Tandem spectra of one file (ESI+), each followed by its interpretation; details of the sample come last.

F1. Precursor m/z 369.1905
(305.1747 100.0) "C18H25O4+"; (147.0441 29.0) "C9H7O2+"; (229.1221 24.2); (221.0806 24.1) "C12H13O4+"; (231.1382 16.1) "C15H19O2+"; (243.1382 11.3) "C16H19O2+"; (351.1789 10.0); (103.0392 9.4) "C4H7O3+"; (95.0860 9.4) "C7H11+"; (159.0440 9.0) "C10H7O2+"; (119.0856 8.9) "C9H11+"; (161.0596 8.8) "C10H9O2+"; (121.1014 8.7) "C9H13+"; (135.0439 8.0) "C8H7O2+"; (293.1745 7.6) "C17H25O4+"; (133.1012 7.6) "C10H13+"; (107.0860 7.5) "C8H11+"; (81.0705 7.4) "C6H9+"
ID: Best ion formula, uncertain: C19H29O7+. Observed at 7.7 min.

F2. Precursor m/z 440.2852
(115.0756 100.0) "C6H11O2+"; (117.0548 91.2) "C5H9O3+"; (117.0911 13.0) "C6H13O2+"; (175.0966 12.0) "C8H15O4+"; (173.1173 11.7) "C9H17O3+"; (155.1067 9.6) "C9H15O2+"; (97.0652 9.6) "C6H9O+"; (231.1585 7.5) "C12H23O4+"; (291.1807 6.2) "C14H27O6+"; (233.1378 5.5) "C11H21O5+"
ID: C20H42NO9+; most likely C20H38O9 as [M+NH4]+. No structure assigned. Observed at 7.7 min.

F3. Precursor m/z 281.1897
(211.1117 100.0) "C15H15O+"; (281.1913 84.5) "C20H25O+ precursor"; (223.1117 25.1) "C16H15O+"; (263.1619 23.6); (123.0806 17.2) "C8H11O+"; (266.1664 17.0) "C19H22O+•"; (245.1537 15.9); (133.1011 12.8) "C10H13+"; (107.0859 12.8) "C8H11+"; (109.1015 12.5) "C8H13+"; (95.0860 12.2) "C7H11+"; (119.0857 11.2) "C9H11+"; (235.1691 10.8); (121.1014 10.4) "C9H13+"; (177.1271 10.4) "C12H17O+"; (217.1580 10.4); (175.1481 9.2) "C13H19+"; (203.1431 8.8) "C14H19O+"
ID: The ion is C20H25O+. Observed at 7.7 min.

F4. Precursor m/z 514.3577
(131.0704 100.0) "C6H11O3+"; (117.0912 35.3) "C6H13O2+"; (117.0549 17.6) "C5H9O3+"; (175.1329 16.7) "C9H19O3+"; (103.0757 10.8) "C5H11O2+"; (189.1121 8.3) "C9H17O4+"; (115.0756 7.0) "C6H11O2+"; (233.1745 4.5) "C12H25O4+"
ID: C24H52NO10+; most likely C24H48O10 as [M+NH4]+. No structure assigned. Likely class: Organooxygen compounds. Observed at 7.7 min.
Structure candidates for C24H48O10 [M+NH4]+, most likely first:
- CC(O)COC(C)COC(C)COC(C)COC(C)COC(C)COC(C)COC(C)C(=O)O (in silico) 13%
- CC(O)COC(C)COC(C)COC(C)COC(C)COC(C)COC(C)COCCC(=O)O 10%
- CC(O)COC(C)COC(C)COC(C)C(=O)OC(C)COC(C)COC(C)COC(C)CO 4%
- something else 73%

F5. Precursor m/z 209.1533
(149.1324 100.0) "C11H17+"; (209.1539 68.7) "C13H21O2+ precursor"; (191.1429 68.0) "C13H19O+"; (133.1012 62.4) "C10H13+"; (107.0858 36.3) "C8H11+"; (121.1013 33.9) "C9H13+"; (93.0702 33.6) "C7H9+"; (177.0910 30.1); (173.1325 29.4) "C13H17+"; (163.1483 25.2) "C12H19+"; (147.1166 25.2) "C11H15+"; (149.0963 25.0) "C10H13O+"; (95.0859 23.3) "C7H11+"; (81.0705 22.1) "C6H9+"; (105.0701 20.7) "C8H9+"; (135.1168 20.4) "C10H15+"; (151.1117 20.1) "C10H15O+"; (109.1015 19.6) "C8H13+"
ID: The ion is C13H21O2+. Observed at 7.7 min.

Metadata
Source given for the study: environmental samples
Acquired on: Q Exactive
Sample: extract: solid phase extraction (PPL), methanol elution; material: seawater dissolved organic matter; method: C18 reverse phase, Q Exactive; depth (m): 11; setting: nearshore
Study: DOM samples from Aruba 2019
Accession: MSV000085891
